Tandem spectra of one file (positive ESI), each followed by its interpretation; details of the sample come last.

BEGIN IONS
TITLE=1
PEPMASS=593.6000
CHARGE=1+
309.326 48 C20H41N2+
310.310 93 C20H40NO+
327.337 100 C20H43N2O+
593.597 18 C38H77N2O2+ (precursor)
END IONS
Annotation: C38H77N2O2+; most likely C38H76N2O2 as [M+H]+. No structure assigned. Likely class: Fatty Acyls. Estimated probability 0.98. tR 3747 s.
Structure candidates for C38H76N2O2 [M+H]+, most likely first: 55% CCCCCCCCCCCCCCCCCC(=O)NCCNC(=O)CCCCCCCCCCCCCCCCC | 45% none of these

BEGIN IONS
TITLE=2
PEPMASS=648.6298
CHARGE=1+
95.086 47 C7H11+
97.101 68 C7H13+
109.101 66 C8H13+
111.117 79 C8H15+
123.117 48 C9H15+
125.133 28 C9H17+
137.132 30 C10H17+
151.148 44 C11H19+
193.049 29
264.268 65 C18H34N+
282.278 34 C18H36NO+
284.293 17 C18H38NO+
300.287 15
630.614 100 C42H80NO2+ (H2O lost)
END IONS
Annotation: Fragments are those of a ceramide. Mass fits Cer 18:1;O2/24:1, C42H81NO3, as [M+H]+. tR 3805 s.

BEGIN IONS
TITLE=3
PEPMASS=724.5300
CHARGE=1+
97.101 6 C7H13+
109.101 12 C8H13+
123.117 11 C9H15+
203.179 14 C15H23+
241.084 10 C8H18O6P+
283.264 10 C18H35O2+
309.281 13 C20H37O2+
311.795 6
337.310 10 C22H41O2+
340.357 8 C22H46NO+
361.273 100 C23H37O3+
364.261 31 C18H39NO4P+
562.845 7
681.480 9 C39H70O7P+ (C2H5N lost)
END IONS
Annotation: Ion formula C41H75NO7P+; adduct and structure open. Estimated probability 0.97. tR 3857 s.

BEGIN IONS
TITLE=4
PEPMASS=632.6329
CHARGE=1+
252.269 13 C17H34N+
264.269 100 C18H34N+
282.279 23 C18H36NO+
END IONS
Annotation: [M+H-H2O]+ of Cer 18:1;O2/24:0, C42H83NO3 (rule-based lipid annotation). tR 3909 s.

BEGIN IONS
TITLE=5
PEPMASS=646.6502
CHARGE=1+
252.268 13 C17H34N+
264.268 100 C18H34N+
266.284 11 C18H36N+
278.284 95 C19H36N+
282.279 20 C18H36NO+
292.300 6 C20H38N+
296.295 20 C19H38NO+
END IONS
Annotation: Lipid: Cer 43:1;O2 (C43H85NO3, [M+H-H2O]+). tR 3961 s.

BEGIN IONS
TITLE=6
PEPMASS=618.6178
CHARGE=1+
250.253 14 C17H32N+
252.268 14 C17H34N+
264.268 100 C18H34N+
278.284 7 C19H36N+
282.279 18 C18H36NO+
END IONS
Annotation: ceramide; Cer 18:1;O2/23:0; C41H81NO3; [M+H-H2O]+. Double-bond positions are not determined. tR 3866 s.

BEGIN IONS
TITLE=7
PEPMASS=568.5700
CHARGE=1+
255.232 14 C16H31O2+
267.268 9 C18H35O+
268.271 9
283.263 79 C18H35O2+
284.295 5 C18H38NO+
296.331 5 C20H42N+
312.326 100 C20H42NO+
330.336 7 C20H44NO2+
340.357 18 C22H46NO+
END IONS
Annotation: Ion formula C36H74NO3+; adduct and structure open. Estimated probability 1.00. tR 3837 s.

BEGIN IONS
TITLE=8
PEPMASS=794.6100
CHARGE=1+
184.073 51 C5H15NO4P+
252.268 12 C17H34N+
264.268 100 C18H34N+
282.278 10 C18H36NO+
END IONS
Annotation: [M+H]+ of PC O-38:5, C46H84NO7P (rule-based lipid annotation). tR 3865 s.

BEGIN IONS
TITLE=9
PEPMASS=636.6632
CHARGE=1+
95.086 100 C7H11+
96.089 20
97.101 59 C7H13+
109.101 72 C8H13+
110.104 17
111.117 28 C8H15+
123.117 47 C9H15+
137.132 18 C10H17+
267.268 18 C18H35O+
268.300 21 C18H38N+
324.361 15 C22H46N+
340.358 12 C22H46NO+
352.392 21 C24H50N+
618.652 31 C42H84NO+ (H2O lost)
END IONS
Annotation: Ion formula C42H86NO2+; adduct and structure open. Estimated probability 0.93. tR 3986 s.

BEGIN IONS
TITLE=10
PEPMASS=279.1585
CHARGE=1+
149.023 100 C8H5O3+ (C8H18O lost)
END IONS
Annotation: Level 2: Dibutyl phthalate | C16H22O4 | [M+H]+ | c1(C(=O)OCCCC)ccccc1C(=O)OCCCC No standard was run, so an isomer is possible. tR 3982 s.

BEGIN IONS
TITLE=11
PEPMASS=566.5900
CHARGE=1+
98.096 1 C6H12N+
112.112 2 C7H14N+
267.268 16 C18H35O+
280.300 4 C19H38N+
282.279 2 C18H36NO+
294.315 4 C20H40N+
298.310 5 C19H40NO+
299.305 1
300.328 1
310.310 2 C20H40NO+
312.326 21 C20H42NO+
548.576 30 C37H74NO+ (H2O lost)
566.585 100 C37H76NO2+ (precursor)
END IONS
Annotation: C37H76NO2+; most likely C37H75NO2 as [M+H]+. No structure assigned. Estimated probability 0.91. tR 3743 s.

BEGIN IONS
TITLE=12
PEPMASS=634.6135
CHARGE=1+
95.086 47 C7H11+
97.101 33 C7H13+
109.101 51 C8H13+
123.117 29 C9H15+
133.086 30
137.132 21 C10H17+
264.268 100 C18H34N+
265.272 100
266.248 21 C17H32NO+
266.273 27
284.294 21 C18H38NO+
368.387 42 C24H50NO+
588.615 34
616.605 62 C41H78NO2+ (H2O lost)
END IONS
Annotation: Lipid: Cer 18:1;O2/23:1 (C41H79NO3, [M+H]+). tR 3753 s.

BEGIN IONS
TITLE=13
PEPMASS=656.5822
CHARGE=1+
95.086 21 C7H11+
109.101 19 C8H13+
123.117 7 C9H15+
155.143 5 C10H19O+
183.174 27 C12H23O+
250.253 8 C17H32N+
252.268 11 C17H34N+
262.253 67 C18H32N+
264.268 89 C18H34N+
280.263 13 C18H34NO+
282.279 17 C18H36NO+
411.346 16 C25H47O4+
439.377 100 C27H51O4+
467.409 13 C29H55O4+ (C10H23NO2 lost)
END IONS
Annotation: Ion formula C39H78NO6+; adduct and structure open. Likely class: Glycerolipids. Estimated probability 1.00. tR 3836 s.

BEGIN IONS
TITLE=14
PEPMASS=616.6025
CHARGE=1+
238.253 7 C16H32N+
250.253 56 C17H32N+
252.269 13 C17H34N+
264.269 100 C18H34N+
268.263 11 C17H34NO+
282.279 21 C18H36NO+
END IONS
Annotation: Ion formula C41H78NO2+; adduct and structure open. Likely class: Sphingolipids. Estimated probability 0.99. tR 3752 s.

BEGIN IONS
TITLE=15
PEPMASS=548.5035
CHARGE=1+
95.085 46 C7H11+
97.101 60 C7H13+
107.049 100 C7H7O+
109.101 76 C8H13+
111.117 49 C8H15+
123.117 62 C9H15+
149.060 77 C9H9O2+
151.148 35 C11H19+
210.183 29
264.269 79 C18H34N+
282.277 31
310.310 29 C20H40NO+
310.345 29 C21H44N+
530.534 35
END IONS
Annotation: Fragments are those of a ceramide. Mass fits Cer 18:1;O2/17:2, C35H65NO3, as [M+H]+. Double-bond positions are not determined. tR 3700 s.

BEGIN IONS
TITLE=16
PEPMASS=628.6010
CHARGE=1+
250.253 13 C17H32N+
252.268 7 C17H34N+
262.253 100 C18H32N+
264.268 56 C18H34N+
280.263 23 C18H34NO+
282.279 12 C18H36NO+
END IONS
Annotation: Level 3: Cer 42:3;O2 | C42H79NO3 | [M+H-H2O]+. tR 3711 s.

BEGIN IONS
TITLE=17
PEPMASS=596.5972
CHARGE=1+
283.263 27 C18H35O2+
312.326 2 C20H42NO+
340.357 34 C22H46NO+
358.367 2 C22H48NO2+
596.594 100 C38H78NO3+ (precursor)
END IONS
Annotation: Ion formula C38H78NO3+; adduct and structure open. Estimated probability 0.98. tR 3970 s.

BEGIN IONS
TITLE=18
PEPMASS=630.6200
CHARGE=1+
252.269 13 C17H34N+
264.269 100 C18H34N+
265.272 10
282.279 24 C18H36NO+
630.619 7 C42H80NO2+ (precursor)
END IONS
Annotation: Ion formula C42H80NO2+; adduct and structure open. Likely class: Sphingolipids. Estimated probability 1.00. tR 3803 s.

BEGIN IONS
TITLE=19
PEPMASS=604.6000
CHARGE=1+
252.268 12 C17H34N+
264.268 100 C18H34N+
282.279 20 C18H36NO+
END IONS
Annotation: Head-group and chain ions give ceramide: Cer 18:1;O2/22:0, C40H79NO3, [M+H-H2O]+. Double-bond positions are not determined. tR 3806 s.

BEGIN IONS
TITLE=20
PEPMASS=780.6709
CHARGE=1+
250.253 27 C17H32N+
252.268 12 C17H34N+
264.269 100 C18H34N+
278.284 6 C19H36N+
282.279 12 C18H36NO+
602.623 6 C41H80NO+ (C6H10O6 lost)
END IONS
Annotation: C47H90NO7+; most likely C47H91NO8 as [M+H-H2O]+. No structure assigned. Likely class: Sphingolipids. Estimated probability 0.99. tR 3744 s.

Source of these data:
Sample origin: Homo sapiens
Acquired on: LTQ Orbitrap Velos
Material: primary lung fibroblasts
Time: 36 h
Treatment: mock infection (control)
Method: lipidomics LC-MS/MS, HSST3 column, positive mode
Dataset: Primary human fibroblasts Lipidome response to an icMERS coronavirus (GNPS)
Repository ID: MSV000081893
